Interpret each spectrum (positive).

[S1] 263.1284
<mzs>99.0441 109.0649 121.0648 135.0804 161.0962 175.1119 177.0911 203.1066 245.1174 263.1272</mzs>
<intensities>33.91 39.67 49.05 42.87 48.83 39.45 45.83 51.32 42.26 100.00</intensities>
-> Composition C15H19O4+; not identified further. Eluted at 8.0 min.

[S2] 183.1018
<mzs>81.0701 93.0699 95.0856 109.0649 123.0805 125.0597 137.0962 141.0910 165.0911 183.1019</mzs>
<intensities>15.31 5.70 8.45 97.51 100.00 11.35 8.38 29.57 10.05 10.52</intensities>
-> Composition C10H15O3+; not identified further. Eluted at 8.0 min.

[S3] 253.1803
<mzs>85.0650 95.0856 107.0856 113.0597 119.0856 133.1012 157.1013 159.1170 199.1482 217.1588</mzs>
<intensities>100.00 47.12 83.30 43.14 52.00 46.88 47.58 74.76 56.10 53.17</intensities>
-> Composition C15H25O3+; not identified further. Eluted at 8.0 min.

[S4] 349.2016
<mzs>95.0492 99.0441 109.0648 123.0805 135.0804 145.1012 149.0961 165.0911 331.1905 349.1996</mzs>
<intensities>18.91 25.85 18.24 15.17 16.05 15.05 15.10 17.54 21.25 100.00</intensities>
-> Peaks explained: 331.1905 C20H27O4+, 109.0648 C7H9O+, 99.0441 C5H7O2+, 95.0492 C6H7O+. Composition C20H29O5+; not identified further. Eluted at 8.0 min.

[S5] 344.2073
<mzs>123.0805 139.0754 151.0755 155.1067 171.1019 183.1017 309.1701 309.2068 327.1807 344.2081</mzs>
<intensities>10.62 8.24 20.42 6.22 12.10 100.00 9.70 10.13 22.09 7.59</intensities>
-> Assigned ions: 327.1807 C17H27O6+, 183.1017 C10H15O3+, 151.0755 C9H11O2+. C17H30NO6+; most likely C17H26O6 as [M+NH4]+. No structure assigned. Eluted at 8.0 min.

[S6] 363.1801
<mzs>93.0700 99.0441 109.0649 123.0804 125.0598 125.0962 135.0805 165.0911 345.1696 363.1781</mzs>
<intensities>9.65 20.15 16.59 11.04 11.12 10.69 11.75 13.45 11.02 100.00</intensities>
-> Tentative composition C20H27O6+. Eluted at 8.0 min.

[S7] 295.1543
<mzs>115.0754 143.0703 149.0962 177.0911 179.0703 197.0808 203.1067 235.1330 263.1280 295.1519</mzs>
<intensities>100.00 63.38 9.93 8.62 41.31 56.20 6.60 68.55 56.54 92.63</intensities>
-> No confident match or formula. Eluted at 8.0 min.

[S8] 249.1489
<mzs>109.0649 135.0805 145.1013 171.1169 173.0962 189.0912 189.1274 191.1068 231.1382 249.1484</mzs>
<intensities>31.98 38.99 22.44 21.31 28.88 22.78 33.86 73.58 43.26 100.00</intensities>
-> Composition C15H21O3+; not identified further. Eluted at 8.0 min.

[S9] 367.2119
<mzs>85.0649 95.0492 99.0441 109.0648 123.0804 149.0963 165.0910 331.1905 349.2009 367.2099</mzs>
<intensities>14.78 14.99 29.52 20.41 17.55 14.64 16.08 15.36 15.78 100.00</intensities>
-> Tentative composition C20H31O6+. Eluted at 8.0 min.

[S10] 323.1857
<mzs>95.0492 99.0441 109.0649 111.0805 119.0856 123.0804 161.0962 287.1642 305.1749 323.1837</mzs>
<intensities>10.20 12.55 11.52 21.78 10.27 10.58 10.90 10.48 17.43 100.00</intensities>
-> Composition C18H27O5+; not identified further. Eluted at 8.1 min.

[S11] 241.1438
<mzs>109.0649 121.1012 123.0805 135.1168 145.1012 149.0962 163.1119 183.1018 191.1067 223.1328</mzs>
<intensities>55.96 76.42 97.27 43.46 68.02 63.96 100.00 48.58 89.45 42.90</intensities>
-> Composition C13H21O4+; not identified further. Eluted at 8.1 min.

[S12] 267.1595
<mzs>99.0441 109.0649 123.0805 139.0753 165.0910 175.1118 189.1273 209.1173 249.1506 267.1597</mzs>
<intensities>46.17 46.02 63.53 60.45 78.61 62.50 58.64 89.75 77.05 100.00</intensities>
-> Assigned ions: 209.1173 C12H17O3+, 175.1118 C12H15O+, 139.0753 C8H11O2+. Composition C15H23O4+; not identified further. Eluted at 8.1 min.
Candidates, with the chance of each: Dihydroartemisinin, CC1CCC2C(C)C(O)OC3OC4(C)CCC1C32OO4 as [M+H-H2O]+, p=8%; CC1(C)OOC2(O)CC(C)(O)C3CCC(C)(O)C3C=C12 as [M+H-H2O]+, p=8%; CC1=COC2OC3(C)CCC4C(C)CCC1C24OO3 as [M+H]+, p=5%; something else, p=79%

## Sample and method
Source given for the study: environmental samples
Instrument: Q Exactive
Preparation in this study: DOM solid-phase extracted on PPL cartridges, eluted with methanol; LC-MS on Q Exactive.
Sample: material: seawater dissolved organic matter (PPL extract); setting: water depth 150 m; extract: PPL solid-phase extraction, methanol
Data set: DOM - Patagonia Fjord
